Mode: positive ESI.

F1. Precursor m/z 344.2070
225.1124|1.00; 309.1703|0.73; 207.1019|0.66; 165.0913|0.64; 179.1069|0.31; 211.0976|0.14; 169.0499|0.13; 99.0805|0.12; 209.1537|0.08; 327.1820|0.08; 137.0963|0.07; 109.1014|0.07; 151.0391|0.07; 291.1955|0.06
Likely formula C17H26O6 ([M+NH4]+, ion C17H30NO6+). Estimated probability 0.99. RT 7.7 min.
Peak assignments: 99.0805 C6H11O+ | 109.1014 C8H13+ | 137.0963 C9H13O+ | 151.0391 C8H7O3+ (loss of C9H23NO3) | 165.0913 C10H13O2+ (loss of C7H17NO4) | 169.0499 C8H9O4+ (loss of C9H21NO2) | 179.1069 C11H15O2+ (loss of C6H15NO4) | 209.1537 C13H21O2+ (loss of C4H9NO4) | 211.0976 C11H15O4+ (loss of C6H15NO2) | 225.1124 C12H17O4+ (loss of C5H13NO2) | 309.1703 C17H25O5+ (loss of H2O + NH3)

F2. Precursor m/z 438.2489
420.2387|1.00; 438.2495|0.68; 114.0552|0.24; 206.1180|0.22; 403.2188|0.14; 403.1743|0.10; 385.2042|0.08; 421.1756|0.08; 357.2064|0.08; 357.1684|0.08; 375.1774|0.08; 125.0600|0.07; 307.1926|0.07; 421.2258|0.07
Ion formula probably C23H36NO7+. Estimated probability 0.75. RT 7.4 min.
Peak assignments: 114.0552 C5H8NO2+ | 125.0600 C7H9O2+ | 206.1180 C12H16NO2+ | 357.2064 C22H29O4+ (loss of CH7NO3) | 420.2387 C23H34NO6+ (loss of H2O) | 438.2495 C23H36NO7+ precursor

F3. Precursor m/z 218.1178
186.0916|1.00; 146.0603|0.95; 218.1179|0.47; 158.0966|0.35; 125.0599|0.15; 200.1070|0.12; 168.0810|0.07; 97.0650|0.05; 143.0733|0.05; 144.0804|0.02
Likely formula C13H15NO2 ([M+H]+, ion C13H16NO2+). Estimated probability 0.77. RT 7.6 min.
Peak assignments: 97.0650 C6H9O+ (loss of C7H7NO) | 125.0599 C7H9O2+ (loss of C6H7N) | 146.0603 C9H8NO+ (loss of C4H8O) | 158.0966 C11H12N+ (loss of C2H4O2) | 168.0810 C12H10N+ (loss of CH6O2) | 186.0916 C12H12NO+ (loss of CH4O) | 200.1070 C13H14NO+ (loss of H2O) | 218.1179 C13H16NO2+ precursor

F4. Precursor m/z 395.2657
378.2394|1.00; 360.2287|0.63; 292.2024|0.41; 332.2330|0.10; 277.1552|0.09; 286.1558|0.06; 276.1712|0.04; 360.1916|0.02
Composition C20H35N4O4+; not identified further. Estimated probability 1.00. RT 7.6 min.
Peak assignments: 276.1712 C15H22N3O2+ (loss of C5H13NO2) | 277.1552 C15H21N2O3+ (loss of C5H14N2O) | 292.2024 C16H26N3O2+ (loss of C4H9NO2) | 332.2330 C19H30N3O2+ (loss of CH5NO2) | 360.2287 C20H30N3O3+ (loss of H2O + NH3) | 378.2394 C20H32N3O4+ (loss of NH3)

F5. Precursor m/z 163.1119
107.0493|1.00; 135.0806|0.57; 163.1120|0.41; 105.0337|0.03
Composition C11H15O+; not identified further. Estimated probability 1.00. RT 7.6 min.
Peak assignments: 107.0493 C7H7O+ (loss of C4H8) | 135.0806 C9H11O+ (loss of C2H4) | 163.1120 C11H15O+ precursor
Structure candidates for C11H16O2 [M+H-H2O]+, most likely first: 1-(4-ethoxyphenyl)propan-1-ol, CCOc1ccc(C(O)CC)cc1: 0.18 | not listed: 0.82

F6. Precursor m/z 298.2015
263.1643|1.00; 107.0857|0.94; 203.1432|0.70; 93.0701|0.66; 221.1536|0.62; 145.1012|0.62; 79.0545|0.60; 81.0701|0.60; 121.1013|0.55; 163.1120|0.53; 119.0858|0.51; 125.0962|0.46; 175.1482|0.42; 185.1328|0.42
Composition C16H28NO4+; not identified further. Estimated probability 1.00. RT 7.7 min.
Peak assignments: 79.0545 C6H7+ | 81.0701 C6H9+ | 93.0701 C7H9+ | 107.0857 C8H11+ (loss of C8H17NO4) | 119.0858 C9H11+ (loss of C7H17NO4) | 121.1013 C9H13+ (loss of C7H15NO4) | 125.0962 C8H13O+ (loss of C8H15NO3) | 145.1012 C11H13+ (loss of C5H15NO4) | 163.1120 C11H15O+ (loss of C5H13NO3) | 175.1482 C13H19+ (loss of C3H9NO4) | 185.1328 C14H17+ (loss of C2H11NO4) | 203.1432 C14H19O+ (loss of C2H9NO3) | 221.1536 C14H21O2+ (loss of C2H7NO2) | 263.1643 C16H23O3+ (loss of H2O + NH3)

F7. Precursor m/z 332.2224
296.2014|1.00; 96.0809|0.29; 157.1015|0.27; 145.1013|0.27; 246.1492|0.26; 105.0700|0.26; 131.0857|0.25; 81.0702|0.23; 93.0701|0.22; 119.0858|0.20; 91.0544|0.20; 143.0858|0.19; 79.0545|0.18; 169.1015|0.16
Composition C20H30NO3+; not identified further. Estimated probability 1.00. RT 7.6 min.
Peak assignments: 79.0545 C6H7+ | 81.0702 C6H9+ | 91.0544 C7H7+ | 93.0701 C7H9+ | 96.0809 C6H10N+ | 105.0700 C8H9+ | 119.0858 C9H11+ | 131.0857 C10H11+ | 143.0858 C11H11+ (loss of C9H19NO3) | 145.1013 C11H13+ (loss of C9H17NO3) | 157.1015 C12H13+ (loss of C8H17NO3) | 169.1015 C13H13+ (loss of C7H17NO3) | 246.1492 C15H20NO2+ (loss of C5H10O) | 296.2014 C20H26NO+ (loss of 2 H2O)

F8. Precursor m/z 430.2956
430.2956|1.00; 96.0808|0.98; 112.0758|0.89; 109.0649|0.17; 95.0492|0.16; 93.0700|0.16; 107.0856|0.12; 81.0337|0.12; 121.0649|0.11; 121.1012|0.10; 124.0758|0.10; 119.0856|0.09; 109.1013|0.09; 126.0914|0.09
Composition C26H40NO4+; not identified further. Estimated probability 1.00. RT 7.6 min.
Peak assignments: 81.0337 C5H5O+ | 93.0700 C7H9+ | 95.0492 C6H7O+ | 96.0808 C6H10N+ | 107.0856 C8H11+ | 109.0649 C7H9O+ | 109.1013 C8H13+ | 112.0758 C6H10NO+ | 119.0856 C9H11+ | 121.0649 C8H9O+ | 121.1012 C9H13+ | 124.0758 C7H10NO+ | 126.0914 C7H12NO+ | 430.2956 C26H40NO4+ precursor

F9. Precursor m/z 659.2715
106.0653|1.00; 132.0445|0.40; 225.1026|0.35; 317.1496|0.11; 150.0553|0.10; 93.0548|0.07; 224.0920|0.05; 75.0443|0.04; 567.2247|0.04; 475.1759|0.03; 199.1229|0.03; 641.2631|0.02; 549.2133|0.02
Likely formula C35H38N4O9 ([M+H]+, ion C35H39N4O9+). Class: Benzene and substituted derivatives. Estimated probability 0.92. RT 7.4 min.
Peak assignments: 75.0443 C3H7O2+ | 93.0548 C3H9O3+ | 106.0653 C7H8N+ | 132.0445 C8H6NO+ | 150.0553 C8H8NO2+ | 224.0920 C11H14NO4+ | 225.1026 C14H13N2O+ | 317.1496 C17H21N2O4+
Structure candidates for C35H38N4O9 [M+H]+, most likely first: O=C(Nc1ccc(Cc2ccc(NC(=O)OCC(O)CO)cc2)cc1)Nc1ccc(Cc2ccc(NC(=O)OCC(O)CO)cc2)cc1 (in silico): 0.20 | not listed: 0.80

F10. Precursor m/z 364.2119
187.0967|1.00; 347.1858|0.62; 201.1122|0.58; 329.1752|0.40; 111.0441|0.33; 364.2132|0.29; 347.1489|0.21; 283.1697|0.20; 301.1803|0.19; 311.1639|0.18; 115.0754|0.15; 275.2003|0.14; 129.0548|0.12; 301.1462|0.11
Likely formula C20H26O5 ([M+NH4]+, ion C20H30NO5+). Estimated probability 0.96. RT 7.4 min.
Peak assignments: 111.0441 C6H7O2+ | 115.0754 C6H11O2+ | 129.0548 C6H9O3+ | 187.0967 C9H15O4+ (loss of C11H15NO) | 201.1122 C10H17O4+ (loss of C10H13NO) | 275.2003 C18H27O2+ (loss of C2H3NO3) | 283.1697 C19H23O2+ (loss of CH7NO3) | 301.1803 C19H25O3+ (loss of CH5NO2) | 311.1639 C20H23O3+ (loss of 2 H2O + NH3) | 329.1752 C20H25O4+ (loss of H2O + NH3) | 347.1858 C20H27O5+ (loss of NH3) | 364.2132 C20H30NO5+ precursor

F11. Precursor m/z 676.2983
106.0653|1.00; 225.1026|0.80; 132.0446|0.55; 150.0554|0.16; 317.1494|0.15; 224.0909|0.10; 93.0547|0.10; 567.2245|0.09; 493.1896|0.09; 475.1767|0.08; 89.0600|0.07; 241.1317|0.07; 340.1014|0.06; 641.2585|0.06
Likely formula C35H38N4O9 ([M+NH4]+, ion C35H42N5O9+). Estimated probability 0.92. RT 7.6 min.
Peak assignments: 93.0547 C3H9O3+ | 106.0653 C7H8N+ | 132.0446 C8H6NO+ | 150.0554 C8H8NO2+ | 224.0909 C9H12N4O3+• | 225.1026 C14H13N2O+ | 317.1494 C17H21N2O4+ | 475.1767 C28H27O7+ | 567.2245 C32H31N4O6+ (loss of C3H11NO3)
Structure candidates for C35H38N4O9 [M+NH4]+, most likely first: O=C(Nc1ccc(Cc2ccc(NC(=O)OCC(O)CO)cc2)cc1)Nc1ccc(Cc2ccc(NC(=O)OCC(O)CO)cc2)cc1 (in silico): 0.20 | not listed: 0.80

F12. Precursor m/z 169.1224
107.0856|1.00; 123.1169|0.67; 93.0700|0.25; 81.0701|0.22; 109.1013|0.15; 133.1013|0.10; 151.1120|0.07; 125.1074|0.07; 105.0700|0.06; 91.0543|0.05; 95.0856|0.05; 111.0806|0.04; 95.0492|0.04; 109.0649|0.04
Likely formula C10H16O2 ([M+H]+, ion C10H17O2+). Estimated probability 0.94. RT 7.7 min.
Peak assignments: 81.0701 C6H9+ (loss of C4H8O2) | 91.0543 C7H7+ (loss of C3H10O2) | 93.0700 C7H9+ (loss of C3H8O2) | 95.0856 C7H11+ (loss of C3H6O2) | 105.0700 C8H9+ (loss of C2H8O2) | 107.0856 C8H11+ (loss of C2H6O2) | 109.1013 C8H13+ (loss of C2H4O2) | 123.1169 C9H15+ (loss of CH2O2) | 133.1013 C10H13+ (loss of 2 H2O) | 151.1120 C10H15O+ (loss of H2O)

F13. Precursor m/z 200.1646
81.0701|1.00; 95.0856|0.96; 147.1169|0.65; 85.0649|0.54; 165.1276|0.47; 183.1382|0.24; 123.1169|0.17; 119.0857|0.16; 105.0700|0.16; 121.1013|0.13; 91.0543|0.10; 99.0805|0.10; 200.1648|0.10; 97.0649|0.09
Composition C11H22NO2+; not identified further. Estimated probability 0.96. RT 7.5 min.
Peak assignments: 81.0701 C6H9+ (loss of C5H13NO2) | 85.0649 C5H9O+ (loss of C6H13NO) | 91.0543 C7H7+ (loss of C4H15NO2) | 95.0856 C7H11+ (loss of C4H11NO2) | 97.0649 C6H9O+ (loss of C5H13NO) | 99.0805 C6H11O+ (loss of C5H11NO) | 105.0700 C8H9+ (loss of C3H13NO2) | 119.0857 C9H11+ (loss of C2H11NO2) | 121.1013 C9H13+ (loss of C2H9NO2) | 123.1169 C9H15+ (loss of C2H7NO2) | 147.1169 C11H15+ (loss of 2 H2O + NH3) | 165.1276 C11H17O+ (loss of H2O + NH3) | 183.1382 C11H19O2+ (loss of NH3) | 200.1648 C11H22NO2+ precursor

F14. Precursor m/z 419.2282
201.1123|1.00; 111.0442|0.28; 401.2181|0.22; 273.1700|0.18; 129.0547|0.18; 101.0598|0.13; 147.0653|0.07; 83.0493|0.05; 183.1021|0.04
[M+H]+ of C20H34O9. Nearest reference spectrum (AA-BD)2 linear, O=C(O)CCCCC(=O)OCCCCOC(=O)CCCCC(=O)OCCCCO; the fit is partial, so an isomer is as likely. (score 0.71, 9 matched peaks). RT 7.6 min.
Peak assignments: 83.0493 C5H7O+ | 101.0598 C5H9O2+ | 111.0442 C6H7O2+ | 129.0547 C6H9O3+ | 147.0653 C6H11O4+ | 183.1021 C10H15O3+ | 201.1123 C10H17O4+ | 401.2181 C20H33O8+ (loss of H2O)

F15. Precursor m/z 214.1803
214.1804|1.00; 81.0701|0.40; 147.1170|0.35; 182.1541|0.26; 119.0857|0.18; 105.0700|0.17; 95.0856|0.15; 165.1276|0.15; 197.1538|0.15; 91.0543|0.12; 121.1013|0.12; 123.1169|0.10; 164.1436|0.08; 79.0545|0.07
Composition C12H24NO2+; not identified further. Estimated probability 1.00. RT 7.5 min.
Peak assignments: 79.0545 C6H7+ (loss of C6H17NO2) | 81.0701 C6H9+ (loss of C6H15NO2) | 91.0543 C7H7+ (loss of C5H17NO2) | 95.0856 C7H11+ (loss of C5H13NO2) | 105.0700 C8H9+ (loss of C4H15NO2) | 119.0857 C9H11+ (loss of C3H13NO2) | 121.1013 C9H13+ (loss of C3H11NO2) | 123.1169 C9H15+ (loss of C3H9NO2) | 147.1170 C11H15+ (loss of CH9NO2) | 164.1436 C11H18N+ (loss of CH6O2) | 165.1276 C11H17O+ (loss of CH7NO) | 182.1541 C11H20NO+ (loss of CH4O) | 197.1538 C12H21O2+ (loss of NH3) | 214.1804 C12H24NO2+ precursor

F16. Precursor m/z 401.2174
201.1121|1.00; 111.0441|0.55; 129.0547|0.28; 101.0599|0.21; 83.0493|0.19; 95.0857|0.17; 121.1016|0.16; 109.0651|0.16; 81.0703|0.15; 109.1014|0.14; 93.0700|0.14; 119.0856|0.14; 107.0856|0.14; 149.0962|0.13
Composition C20H33O8+; not identified further. Estimated probability 0.99. RT 7.7 min.
Peak assignments: 81.0703 C6H9+ | 83.0493 C5H7O+ | 93.0700 C7H9+ | 95.0857 C7H11+ | 101.0599 C5H9O2+ | 107.0856 C8H11+ | 109.0651 C7H9O+ | 109.1014 C8H13+ | 111.0441 C6H7O2+ | 119.0856 C9H11+ | 121.1016 C9H13+ | 129.0547 C6H9O3+ | 149.0962 C10H13O+ | 201.1121 C10H17O4+

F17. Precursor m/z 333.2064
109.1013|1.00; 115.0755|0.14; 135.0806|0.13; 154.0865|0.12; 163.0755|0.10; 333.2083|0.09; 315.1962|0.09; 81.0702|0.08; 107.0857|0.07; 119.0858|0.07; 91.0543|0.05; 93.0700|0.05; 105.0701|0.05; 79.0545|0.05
Composition C20H29O4+; not identified further. Estimated probability 1.00. RT 7.7 min.
Peak assignments: 79.0545 C6H7+ | 81.0702 C6H9+ | 91.0543 C7H7+ | 93.0700 C7H9+ | 105.0701 C8H9+ | 107.0857 C8H11+ | 109.1013 C8H13+ | 115.0755 C6H11O2+ | 119.0858 C9H11+ | 135.0806 C9H11O+ (loss of C11H18O3) | 163.0755 C10H11O2+ (loss of C10H18O2) | 315.1962 C20H27O3+ (loss of H2O) | 333.2083 C20H29O4+ precursor

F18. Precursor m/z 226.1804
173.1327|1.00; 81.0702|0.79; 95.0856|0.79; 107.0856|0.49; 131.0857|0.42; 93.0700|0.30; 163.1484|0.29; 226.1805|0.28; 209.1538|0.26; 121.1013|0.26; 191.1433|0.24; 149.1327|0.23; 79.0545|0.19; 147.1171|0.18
Composition C13H24NO2+; not identified further. Estimated probability 1.00. RT 7.6 min.
Peak assignments: 79.0545 C6H7+ (loss of C7H17NO2) | 81.0702 C6H9+ (loss of C7H15NO2) | 93.0700 C7H9+ (loss of C6H15NO2) | 95.0856 C7H11+ (loss of C6H13NO2) | 107.0856 C8H11+ (loss of C5H13NO2) | 121.1013 C9H13+ (loss of C4H11NO2) | 131.0857 C10H11+ (loss of C3H13NO2) | 147.1171 C11H15+ (loss of C2H9NO2) | 149.1327 C11H17+ (loss of C2H7NO2) | 163.1484 C12H19+ (loss of CH5NO2) | 173.1327 C13H17+ (loss of 2 H2O + NH3) | 191.1433 C13H19O+ (loss of H2O + NH3) | 209.1538 C13H21O2+ (loss of NH3) | 226.1805 C13H24NO2+ precursor

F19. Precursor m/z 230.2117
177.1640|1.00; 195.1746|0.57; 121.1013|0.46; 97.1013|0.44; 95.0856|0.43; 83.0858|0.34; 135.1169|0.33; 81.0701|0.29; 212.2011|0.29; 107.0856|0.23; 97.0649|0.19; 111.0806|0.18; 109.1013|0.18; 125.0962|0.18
Composition C13H28NO2+; not identified further. Estimated probability 0.99. RT 7.4 min.
Peak assignments: 81.0701 C6H9+ (loss of C7H19NO2) | 83.0858 C6H11+ (loss of C7H17NO2) | 95.0856 C7H11+ (loss of C6H17NO2) | 97.0649 C6H9O+ (loss of C7H19NO) | 97.1013 C7H13+ (loss of C6H15NO2) | 107.0856 C8H11+ (loss of C5H17NO2) | 109.1013 C8H13+ (loss of C5H15NO2) | 111.0806 C7H11O+ (loss of C6H17NO) | 121.1013 C9H13+ (loss of C4H15NO2) | 125.0962 C8H13O+ (loss of C5H15NO) | 135.1169 C10H15+ (loss of C3H13NO2) | 177.1640 C13H21+ (loss of 2 H2O + NH3) | 195.1746 C13H23O+ (loss of H2O + NH3) | 212.2011 C13H26NO+ (loss of H2O)

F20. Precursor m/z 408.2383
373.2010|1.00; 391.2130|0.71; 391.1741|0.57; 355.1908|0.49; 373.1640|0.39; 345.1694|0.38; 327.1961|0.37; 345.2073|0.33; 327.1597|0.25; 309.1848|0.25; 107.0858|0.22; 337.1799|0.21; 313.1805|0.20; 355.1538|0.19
Likely formula C22H30O6 ([M+NH4]+, ion C22H34NO6+). Estimated probability 0.92. RT 7.5 min.
Peak assignments: 107.0858 C8H11+ | 309.1848 C21H25O2+ (loss of CH9NO4) | 313.1805 C20H25O3+ (loss of C2H9NO3) | 327.1597 C20H23O4+ (loss of C2H11NO2) | 327.1961 C21H27O3+ (loss of CH7NO3) | 337.1799 C22H25O3+ (loss of H9NO3) | 345.1694 C20H25O5+ (loss of C2H9NO) | 345.2073 C21H29O4+ (loss of CH5NO2) | 355.1908 C22H27O4+ (loss of 2 H2O + NH3) | 373.2010 C22H29O5+ (loss of H2O + NH3) | 391.2130 C22H31O6+ (loss of NH3)

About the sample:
Source given for the study: Ocean Environmental Samples
MS platform: Q Exactive
Method: Q Exactive
Project: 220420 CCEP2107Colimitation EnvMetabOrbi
Tags: Ocean
